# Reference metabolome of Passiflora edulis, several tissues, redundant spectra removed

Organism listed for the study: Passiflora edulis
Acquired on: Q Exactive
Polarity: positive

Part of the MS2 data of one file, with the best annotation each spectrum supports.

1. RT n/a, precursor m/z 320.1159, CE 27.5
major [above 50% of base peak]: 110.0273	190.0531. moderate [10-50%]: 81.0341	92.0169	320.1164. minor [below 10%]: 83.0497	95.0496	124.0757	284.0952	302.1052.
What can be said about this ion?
Likely formula C13H21NO6S ([M+H]+, ion C13H22NO6S+). Estimated probability 0.99.
Structure candidates for C13H21NO6S [M+H]+, most likely first: C#CCCC(=O)S(=O)(=O)CCNC(=O)C(O)C(C)(C)CO (in silico) (0.17); not listed (0.83)
Annotated peaks: m/z 81.0341 C5H5O+; m/z 83.0497 C5H7O+; m/z 92.0169 C2H6NOS+; m/z 95.0496 C6H7O+; m/z 110.0273 C2H8NO2S+; m/z 124.0757 C7H10NO+; m/z 190.0531 C7H12NO3S+; m/z 284.0952 C13H18NO4S+ loss of 2 H2O; m/z 320.1164 C13H22NO6S+ precursor

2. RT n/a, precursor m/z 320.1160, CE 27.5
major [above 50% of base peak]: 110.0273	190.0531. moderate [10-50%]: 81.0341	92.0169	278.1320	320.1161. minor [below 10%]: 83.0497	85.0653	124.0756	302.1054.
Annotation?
Likely formula C13H21NO6S ([M+H]+, ion C13H22NO6S+). Estimated probability 0.99.
Structure candidates for C13H21NO6S [M+H]+, most likely first: C#CCCC(=O)S(=O)(=O)CCNC(=O)C(O)C(C)(C)CO (in silico) (0.17); not listed (0.83)
Annotated peaks: m/z 81.0341 C5H5O+; m/z 83.0497 C5H7O+; m/z 85.0653 C5H9O+; m/z 92.0169 C2H6NOS+; m/z 110.0273 C2H8NO2S+; m/z 124.0756 C7H10NO+; m/z 190.0531 C7H12NO3S+; m/z 302.1054 C13H20NO5S+ loss of H2O; m/z 320.1161 C13H22NO6S+ precursor

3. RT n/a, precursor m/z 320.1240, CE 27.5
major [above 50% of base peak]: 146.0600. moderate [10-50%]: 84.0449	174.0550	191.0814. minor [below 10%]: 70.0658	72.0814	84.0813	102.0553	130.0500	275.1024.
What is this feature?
Likely formula C15H17N3O5 ([M+H]+, ion C15H18N3O5+). Estimated probability 0.96.
Structure candidates for C15H17N3O5 [M+H]+, most likely first: NC(=O)CCC(NC(=O)CC1C(=O)Nc2ccccc21)C(=O)O (in silico) (0.15); not listed (0.85)
Annotated peaks: m/z 70.0658 C4H8N+; m/z 72.0814 C4H10N+; m/z 84.0449 C4H6NO+; m/z 84.0813 C5H10N+; m/z 102.0553 C4H8NO2+; m/z 130.0500 C5H8NO3+; m/z 146.0600 C9H8NO+; m/z 174.0550 C10H8NO2+; m/z 191.0814 C10H11N2O2+; m/z 275.1024 C14H15N2O4+ loss of CH3NO

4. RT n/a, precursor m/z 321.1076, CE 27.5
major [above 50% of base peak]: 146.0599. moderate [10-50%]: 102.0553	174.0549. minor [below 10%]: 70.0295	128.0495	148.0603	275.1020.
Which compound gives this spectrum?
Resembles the [M+H]+ spectrum of Indole-3-acetyl-L-glutamic acid (O=C(O)CCC(NC(=O)Cc1c[nH]c2ccccc12)C(=O)O, m/z 305.1132); the precursor differs by +O. 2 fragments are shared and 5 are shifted. That gives C15H16N2O6 ([M+H]+). The link is tentative.
Annotated peaks: m/z 102.0553 C4H8NO2+; m/z 146.0599 C9H8NO+; m/z 148.0603 C5H10NO4+; m/z 174.0549 C10H8NO2+

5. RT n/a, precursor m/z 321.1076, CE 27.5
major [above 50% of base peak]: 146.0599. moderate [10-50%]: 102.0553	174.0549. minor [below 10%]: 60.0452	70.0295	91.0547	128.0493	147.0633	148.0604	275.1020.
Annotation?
Likely formula C15H16N2O6 ([M+H]+, ion C15H17N2O6+). Likely class: Carboxylic acids and derivatives. Estimated probability 0.99.
Structure candidates for C15H16N2O6 [M+H]+, most likely first: COC(=O)CC(NC(=O)CC1C(=O)Nc2ccccc21)C(=O)O (0.33); not listed (0.67)
Annotated peaks: m/z 70.0295 C3H4NO+; m/z 91.0547 C7H7+; m/z 102.0553 C4H8NO2+; m/z 128.0493 C9H6N+; m/z 146.0599 C9H8NO+; m/z 148.0604 C5H10NO4+; m/z 174.0549 C10H8NO2+
